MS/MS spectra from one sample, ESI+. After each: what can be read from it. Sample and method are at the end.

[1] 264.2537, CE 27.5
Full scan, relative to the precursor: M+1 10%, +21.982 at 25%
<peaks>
107.0708 ... 1000 C4H11O3+
85.1019 ... 873 C6H13+
71.0863 ... 812 C5H11+
57.0708 ... 610 C4H9+
89.0603 ... 555
97.0081 ... 184
164.9208 ... 175
247.2275 ... 129 C14H31O3+ loss of NH3
80.9485 ... 126
97.0052 ... 100
128.9540 ... 96
167.1283 ... 91
159.2060 ... 80
192.8892 ... 75
108.8524 ... 71
59.9215 ... 69
155.0700 ... 68
</peaks>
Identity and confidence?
C14H34NO3+; most likely C14H30O3 as [M+NH4]+. No structure assigned. Observed at 119 s.
Possible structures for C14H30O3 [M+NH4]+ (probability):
49% 2-(2-decoxyethoxy)ethanol, CCCCCCCCCCOCCOCCO
9% 2-[2-(8-methylnonoxy)ethoxy]ethanol, CC(C)CCCCCCCOCCOCCO
5% 2-[2-(7-methylnonoxy)ethoxy]ethanol, CCC(C)CCCCCCOCCOCCO
4% 2-[2-(3-methylnonoxy)ethoxy]ethanol, CCCCCCC(C)CCOCCOCCO
33% not listed

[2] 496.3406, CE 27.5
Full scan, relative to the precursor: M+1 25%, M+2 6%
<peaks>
184.0737 ... 1000 C5H15NO4P+
89.0604 ... 101
65.9709 ... 84
133.0862 ... 78
86.0971 ... 44 C5H12N+
177.1126 ... 29
97.0082 ... 29
164.9209 ... 26
283.1756 ... 23
</peaks>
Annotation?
Composition C24H51NO7P+; not identified further. Observed at 179 s.

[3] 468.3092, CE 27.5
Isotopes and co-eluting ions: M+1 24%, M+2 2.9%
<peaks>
184.0737 ... 1000 C5H15NO4P+
104.1075 ... 652 C5H14NO+
133.0862 ... 226 C6H13O3+
89.0604 ... 225 C4H9O2+
468.3102 ... 133 C22H47NO7P+ (precursor)
97.0070 ... 72
80.9487 ... 71
177.1125 ... 65 C8H17O4+
86.0971 ... 62 C5H12N+
450.2984 ... 52 C22H45NO6P+ loss of H2O
216.9239 ... 37
90.9773 ... 33
253.9028 ... 29
149.1176 ... 27
283.1763 ... 27
320.7918 ... 26
426.4852 ... 25
57.0707 ... 24
421.7258 ... 24
108.0537 ... 23
384.8086 ... 22
198.9200 ... 21
</peaks>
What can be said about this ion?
[M+H]+ of LPC 14:0, C22H46NO7P (rule-based lipid annotation). Observed at 127 s.

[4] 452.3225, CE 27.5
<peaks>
311.2585 ... 1000 C19H35O3+
163.1331 ... 689 C8H19O3+
89.0604 ... 604 C4H9O2+
155.0705 ... 532 C8H11O3+
145.1227 ... 471 C8H17O2+
133.0862 ... 312 C6H13O3+
317.1967 ... 279
239.1492 ... 245 C10H23O6+
66.0249 ... 220
217.1071 ... 214 C10H17O5+
62.0609 ... 202
157.0861 ... 130 C8H13O3+
149.1179 ... 130 C7H17O3+
173.0814 ... 118 C8H13O4+
107.0708 ... 113 C4H11O3+
255.1597 ... 102
66.0269 ... 99
261.1341 ... 77
180.8947 ... 76
101.0968 ... 74 C6H13O+
97.0059 ... 72
97.0091 ... 63
</peaks>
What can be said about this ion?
Composition C22H46NO8+; not identified further. Observed at 144 s.

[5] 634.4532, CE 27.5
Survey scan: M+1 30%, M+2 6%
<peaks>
89.0604 ... 1000 C4H9O2+
133.0863 ... 747 C6H13O3+
291.2325 ... 442 C19H31O2+
71.0863 ... 338 C5H11+
226.9520 ... 242
85.1019 ... 238 C6H13+
247.2059 ... 219 C17H27O+
121.0653 ... 176 C8H9O+
177.1127 ... 174 C8H17O4+
87.0448 ... 138 C4H7O2+
149.1175 ... 135
165.0914 ... 129 C10H13O2+
57.0708 ... 116 C4H9+
90.9774 ... 106
97.0066 ... 101
158.9648 ... 86
107.0710 ... 80 C4H11O3+
147.0808 ... 76 C10H11O+
149.0965 ... 68 C10H13O+
80.9486 ... 58
209.1180 ... 55 C12H17O3+
300.9009 ... 38
</peaks>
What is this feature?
[M+NH4]+ of C33H60O10. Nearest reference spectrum Nonoxynol-9, CCCCCCCCCc1ccc(OCCOCCOCCOCCOCCOCCOCCOCCOCCO)cc1; the fit is partial, so an isomer is as likely. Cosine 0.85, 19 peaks. Observed at 133 s.

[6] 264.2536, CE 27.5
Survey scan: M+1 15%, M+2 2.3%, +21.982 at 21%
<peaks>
107.0708 ... 1000 C4H11O3+
89.0603 ... 548
85.1019 ... 278 C6H13+
71.0862 ... 275 C5H11+
57.0708 ... 238 C4H9+
97.0067 ... 222
167.1282 ... 186
128.9539 ... 169
164.9211 ... 145
80.9485 ... 118
247.2272 ... 112 C14H31O3+ loss of NH3
246.0793 ... 75
69.0706 ... 69 C5H9+
204.8926 ... 55
57.9720 ... 53
152.9253 ... 51
257.0550 ... 51
206.2169 ... 51
67.0819 ... 50
</peaks>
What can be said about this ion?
C14H34NO3+; most likely C14H30O3 as [M+NH4]+. No structure assigned. Observed at 141 s.
Possible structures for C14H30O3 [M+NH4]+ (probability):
49% 2-(2-decoxyethoxy)ethanol, CCCCCCCCCCOCCOCCO
9% 2-[2-(8-methylnonoxy)ethoxy]ethanol, CC(C)CCCCCCCOCCOCCO
5% 2-[2-(7-methylnonoxy)ethoxy]ethanol, CCC(C)CCCCCCOCCOCCO
4% 2-[2-(3-methylnonoxy)ethoxy]ethanol, CCCCCCC(C)CCOCCOCCO
33% not listed

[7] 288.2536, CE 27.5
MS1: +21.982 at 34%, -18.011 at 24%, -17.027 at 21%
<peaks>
106.0868 ... 1000 C4H12NO2+
90.9773 ... 675
88.0764 ... 568 C4H10NO+
227.2010 ... 235 C14H27O2+ loss of C2H7NO
97.0067 ... 139
220.9348 ... 116
204.1109 ... 79
215.8157 ... 66
97.0094 ... 64
57.0708 ... 63 C4H9+
246.8898 ... 59
</peaks>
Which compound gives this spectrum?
[M+H]+ of C16H33NO3: Lauryl diethanolamide, CCCCCCCCCCCC(=O)N(CCO)CCO, or an isomer much like it. Observed at 105 s.
Possible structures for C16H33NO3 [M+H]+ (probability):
94% Lauryl diethanolamide, CCCCCCCCCCCC(=O)N(CCO)CCO
6% not listed

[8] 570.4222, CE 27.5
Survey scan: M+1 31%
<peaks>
133.0863 ... 1000 C6H13O3+
89.0604 ... 835 C4H9O2+
103.0395 ... 714 C4H7O3+
177.1126 ... 264 C8H17O4+
87.0448 ... 226 C4H7O2+
97.0072 ... 183
149.1176 ... 132 C7H17O3+
131.0706 ... 125 C6H11O3+
163.0969 ... 119 C7H15O4+
147.0656 ... 111 C6H11O4+
90.9772 ... 86
107.0707 ... 73 C4H11O3+
253.9903 ... 60
253.1808 ... 58 C15H25O3+
294.9928 ... 57
484.4947 ... 55
69.0707 ... 53 C5H9+
185.8678 ... 51
71.0863 ... 48 C5H11+
81.9832 ... 44
</peaks>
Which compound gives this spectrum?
C28H60NO10+; most likely C28H56O10 as [M+NH4]+. No structure assigned. Observed at 124 s.
Possible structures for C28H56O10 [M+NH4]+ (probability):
12% CCCCCCCCCCCCOC(=O)COCCOCCOCCOCCOCCOCCOCCO (in silico)
5% CCCCCCCCCCCCOCCOCCOCCOCCOCCOCCOCCOCC(=O)O
83% not listed

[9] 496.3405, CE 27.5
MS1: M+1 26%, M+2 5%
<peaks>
184.0737 ... 1000 C5H15NO4P+
104.1075 ... 806 C5H14NO+
496.3406 ... 92 C24H51NO7P+ (precursor)
86.0971 ... 79 C5H12N+
478.3302 ... 76 C24H49NO6P+ loss of H2O
313.2741 ... 30
60.0816 ... 27
</peaks>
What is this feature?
Fragments are those of a lysophosphatidylcholine. Mass fits LPC 16:0, C24H50NO7P, as [M+H]+. Observed at 200 s.

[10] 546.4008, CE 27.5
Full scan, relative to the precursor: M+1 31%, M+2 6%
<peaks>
89.0604 ... 1000
133.0863 ... 961
65.9930 ... 532
291.2326 ... 366 C19H31O2+
71.0863 ... 351 C5H11+
247.2061 ... 323 C17H27O+
121.0652 ... 312 C8H9O+
165.0914 ... 259 C10H13O2+
85.1019 ... 257 C6H13+
216.9233 ... 231
177.1126 ... 195
97.0078 ... 147
403.2336 ... 145 C20H35O8+
149.1178 ... 145 C7H17O3+
147.0809 ... 143 C10H11O+
57.0707 ... 120 C4H9+
209.1180 ... 117 C12H17O3+
87.0448 ... 116 C4H7O2+
80.9486 ... 111
107.0709 ... 84 C4H11O3+
306.8522 ... 84
163.1123 ... 64 C11H15O+
</peaks>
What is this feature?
C29H56NO8+; most likely C29H52O8 as [M+NH4]+. No structure assigned. Observed at 149 s.
Possible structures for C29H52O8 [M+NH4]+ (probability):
49% CCCCCCCCCc1ccc(OCCOCCOCCOCCOCCOCCOCCO)cc1
6% CCCCCCC(C)(C)c1ccc(OCCOCCOCCOCCOCCOCCOCCO)cc1
5% CCC(C)CCC(CC)c1ccc(OCCOCCOCCOCCOCCOCCOCCO)cc1
3% CC(C)CCCCCCc1ccc(OCCOCCOCCOCCOCCOCCOCCO)cc1
37% not listed

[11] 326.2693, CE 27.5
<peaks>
71.0864 ... 1000 C5H11+
98.9848 ... 923
183.1018 ... 922 C10H15O3+
121.0653 ... 589 C8H9O+
85.1020 ... 558 C6H13+
89.0604 ... 471
57.0708 ... 335 C4H9+
243.1593 ... 279
165.0912 ... 257 C10H13O2+
95.0498 ... 214 C6H7O+
164.9207 ... 174
59.0500 ... 173 C3H7O+
97.0090 ... 158
159.0425 ... 157
97.0057 ... 153
186.2219 ... 127 C12H28N+
80.9486 ... 124
107.0708 ... 110 C4H11O3+
147.0809 ... 103 C10H11O+
174.9930 ... 98
</peaks>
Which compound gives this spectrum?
C19H36NO3+; most likely C19H32O3 as [M+NH4]+. No structure assigned. Observed at 164 s.
Possible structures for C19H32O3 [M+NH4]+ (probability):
15% 2-[2-[4-(2-methyloctan-2-yl)phenoxy]ethoxy]ethanol, CCCCCCC(C)(C)c1ccc(OCCOCCO)cc1
7% 2-[2-(4-nonylphenoxy)ethoxy]ethanol, CCCCCCCCCc1ccc(OCCOCCO)cc1
3% 2-[2-(4-nonan-2-ylphenoxy)ethoxy]ethanol, CCCCCCCC(C)c1ccc(OCCOCCO)cc1
75% not listed

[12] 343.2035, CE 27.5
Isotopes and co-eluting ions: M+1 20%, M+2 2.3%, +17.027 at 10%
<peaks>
287.1411 ... 1000 C14H24O4P+ loss of C4H8
259.1099 ... 808 C12H20O4P+ loss of C6H12
231.0785 ... 484 C10H16O4P+
175.0158 ... 474 C6H8O4P+
203.0471 ... 417 C8H12O4P+
57.0707 ... 146 C4H9+
80.9486 ... 115
291.1362 ... 101
319.1671 ... 97
235.0735 ... 90
65.9459 ... 88
343.2052 ... 60 C18H32O4P+ (precursor)
90.9772 ... 56
164.9208 ... 40
97.0066 ... 34
263.1046 ... 33
65.9440 ... 28
240.2323 ... 20
</peaks>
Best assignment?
C18H32O4P+; most likely C18H31O4P as [M+H]+. No structure assigned. Observed at 162 s.
Possible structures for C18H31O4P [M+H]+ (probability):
33% (2,4-ditert-butylphenyl) diethyl phosphate, CCOP(=O)(OCC)Oc1ccc(C(C)(C)C)cc1C(C)(C)C
13% 2,6-ditert-butyl-4-diethoxyphosphorylphenol, CCOP(=O)(OCC)c1cc(C(C)(C)C)c(O)c(C(C)(C)C)c1
54% not listed

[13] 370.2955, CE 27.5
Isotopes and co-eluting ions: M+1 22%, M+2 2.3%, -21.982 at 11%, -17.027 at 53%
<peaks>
227.1281 ... 1000 C12H19O4+
165.0913 ... 854 C10H13O2+
71.0863 ... 819 C5H11+
121.0652 ... 717 C8H9O+
85.1019 ... 488 C6H13+
328.0819 ... 475
89.0604 ... 464
133.0862 ... 370
164.9208 ... 342
57.0708 ... 311 C4H9+
139.0755 ... 228 C8H11O2+
97.0058 ... 216
97.0093 ... 132
107.9672 ... 94
327.0784 ... 77
90.9773 ... 75
228.8756 ... 69
147.0804 ... 68 C10H11O+
166.9165 ... 67
80.9486 ... 66
209.1175 ... 62
183.1017 ... 48 C10H15O3+
</peaks>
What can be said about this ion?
C21H40NO4+; most likely C21H36O4 as [M+NH4]+. No structure assigned. Observed at 157 s.
Possible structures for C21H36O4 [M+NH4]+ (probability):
30% CCCCCCC(C)(C)c1ccc(OCCOCCOCCO)cc1
70% not listed

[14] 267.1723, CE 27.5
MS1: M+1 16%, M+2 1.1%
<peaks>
98.9847 ... 1000 H4O4P+
159.0420 ... 247
155.0471 ... 40 C4H12O4P+
57.0708 ... 28 C4H9+
116.9952 ... 27
</peaks>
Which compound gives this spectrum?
Tributyl phosphate, C12H27O4P, [M+H]+, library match (level 2). SMILES CCCCOP(=O)(OCCCC)OCCCC Stereochemistry is not determined. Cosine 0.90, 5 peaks. Observed at 109 s.

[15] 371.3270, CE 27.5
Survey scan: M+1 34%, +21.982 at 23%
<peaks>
268.2639 ... 1000 C17H34NO+
97.0077 ... 35
</peaks>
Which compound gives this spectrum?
Composition C21H43N2O3+; not identified further. Observed at 115 s.

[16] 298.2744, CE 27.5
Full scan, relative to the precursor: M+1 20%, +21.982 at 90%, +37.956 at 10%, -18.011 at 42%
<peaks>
81.0706 ... 1000 C6H9+
95.0861 ... 757 C7H11+
263.2379 ... 599 C18H31O+ loss of H2O + NH3
109.1019 ... 565 C8H13+
97.0073 ... 537
69.0706 ... 492 C5H9+
97.1018 ... 490 C7H13+
83.0863 ... 388 C6H11+
121.1018 ... 386 C9H13+
180.8950 ... 351
123.1173 ... 340 C9H15+
67.0551 ... 321 C5H7+
71.0864 ... 319 C5H11+
57.0708 ... 310 C4H9+
245.2272 ... 264 C18H29+ loss of 2 H2O + NH3
133.1015 ... 263 C10H13+
164.9209 ... 255
189.1753 ... 237
</peaks>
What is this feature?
Composition C18H36NO2+; not identified further. Observed at 146 s.

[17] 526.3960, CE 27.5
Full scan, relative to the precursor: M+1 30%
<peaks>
133.0862 ... 1000 C6H13O3+
89.0604 ... 896 C4H9O2+
103.0395 ... 653 C4H7O3+
65.9154 ... 571
97.0078 ... 184
177.1125 ... 167 C8H17O4+
131.0705 ... 144 C6H11O3+
341.1809 ... 131 C14H29O9+
147.0656 ... 124 C6H11O4+
87.0445 ... 102 C4H7O2+
149.1176 ... 100 C7H17O3+
57.0707 ... 75 C4H9+
163.0966 ... 65 C7H15O4+
219.1234 ... 64 C10H19O5+
175.0967 ... 57 C8H15O4+
207.1232 ... 56 C9H19O5+
327.2014 ... 55 C14H31O8+
399.0991 ... 53
456.5475 ... 51
368.9793 ... 50
97.0051 ... 48
488.3102 ... 47
</peaks>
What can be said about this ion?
C26H56NO9+; most likely C26H52O9 as [M+NH4]+. No structure assigned. Observed at 126 s.
Possible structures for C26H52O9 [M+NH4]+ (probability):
17% CCCCCCCCCCCCOCCOCCOCCOCCOCCOCCOCC(=O)O
6% CCCCCCCCOCCOCCOCCOCCOCCOCCOCC(=O)OC(C)(C)C
4% CCCCCCCCCCCCOC(=O)COCCOCCOCCOCCOCCOCCO (in silico)
73% not listed

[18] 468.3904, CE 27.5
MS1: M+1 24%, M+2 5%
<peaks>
89.0604 ... 1000
133.0862 ... 835
177.1125 ... 201
85.1018 ... 190 C6H13+
57.0708 ... 181 C4H9+
283.1755 ... 179 C12H27O7+
71.0863 ... 169 C5H11+
149.1176 ... 133 C7H17O3+
80.9486 ... 129
97.0078 ... 107
128.9539 ... 89
107.0708 ... 82 C4H11O3+
73.0655 ... 71 C4H9O+
216.9233 ... 63
90.9774 ... 61
195.1229 ... 56 C8H19O5+
158.9642 ... 50
164.9207 ... 40
82.9455 ... 38
130.0864 ... 37
151.0966 ... 34
91.0760 ... 34
</peaks>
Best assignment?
C24H54NO7+; most likely C24H50O7 as [M+NH4]+. No structure assigned. Observed at 181 s.
Possible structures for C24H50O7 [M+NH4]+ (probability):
52% Hexaethylene glycol monododecyl ether, CCCCCCCCCCCCOCCOCCOCCOCCOCCOCCO
48% not listed

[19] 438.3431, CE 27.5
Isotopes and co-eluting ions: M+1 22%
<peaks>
133.0863 ... 1000 C6H13O3+
89.0604 ... 599 C4H9O2+
207.1230 ... 559 C9H19O5+
103.0396 ... 518 C4H7O3+
253.1285 ... 380 C10H21O7+
121.0863 ... 288 C5H13O3+
131.0706 ... 285 C6H11O3+
239.1496 ... 259 C10H23O6+
235.1178 ... 190 C10H19O6+
177.1126 ... 165 C8H17O4+
164.9210 ... 145
97.0068 ... 140
87.0447 ... 131 C4H7O2+
151.0967 ... 129 C6H15O4+
80.9486 ... 111
147.0656 ... 111 C6H11O4+
149.1177 ... 111 C7H17O3+
163.0968 ... 95 C7H15O4+
90.9772 ... 95
107.0708 ... 94 C4H11O3+
232.9085 ... 86
158.9644 ... 69
</peaks>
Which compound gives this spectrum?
C22H48NO7+; most likely C22H44O7 as [M+NH4]+. No structure assigned. Observed at 134 s.
Possible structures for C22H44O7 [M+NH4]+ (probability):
15% 3,6,9,12,15-Pentaoxaheptacosanoicacid, CCCCCCCCCCCCOCCOCCOCCOCCOCC(=O)O
4% CCCCCCCCCCCCOC(=O)COCCOCCOCCOCCO (in silico)
81% not listed

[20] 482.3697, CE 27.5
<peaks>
89.0604 ... 1000 C4H9O2+
133.0862 ... 706 C6H13O3+
103.0396 ... 550 C4H7O3+
177.1124 ... 293 C8H17O4+
131.0706 ... 225 C6H11O3+
163.0966 ... 181 C7H15O4+
175.0969 ... 172 C8H15O4+
297.1553 ... 154 C12H25O8+
283.1754 ... 152 C12H27O7+
149.1176 ... 151 C7H17O3+
87.0448 ... 141 C4H7O2+
306.8524 ... 129
97.0068 ... 111
220.9352 ... 110
147.0655 ... 105 C6H11O4+
80.9485 ... 86
251.1496 ... 82 C11H23O6+
191.0915 ... 74 C8H15O5+
71.0864 ... 73 C5H11+
164.9211 ... 71
288.9219 ... 60
195.1227 ... 56 C8H19O5+
</peaks>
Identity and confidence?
C24H52NO8+; most likely C24H48O8 as [M+NH4]+. No structure assigned. Observed at 129 s.
Possible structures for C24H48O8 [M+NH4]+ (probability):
16% 3,6,9,12,15,18-Hexaoxatriacontanoic acid, CCCCCCCCCCCCOCCOCCOCCOCCOCCOCC(=O)O
8% CCCCCCCCCCCCOC(=O)COCCOCCOCCOCCOCCO (in silico)
76% not listed

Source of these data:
Organism or sample type: Homo sapiens
Acquired on: Thermo Q Exactive Orbitrap
Method: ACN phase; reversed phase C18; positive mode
Strain: TERT-hWA
Material: Adipocyte spheroids
Extract: ACN phase
Time: day 12
Treatment: adipogenic differentiation cocktail
Study: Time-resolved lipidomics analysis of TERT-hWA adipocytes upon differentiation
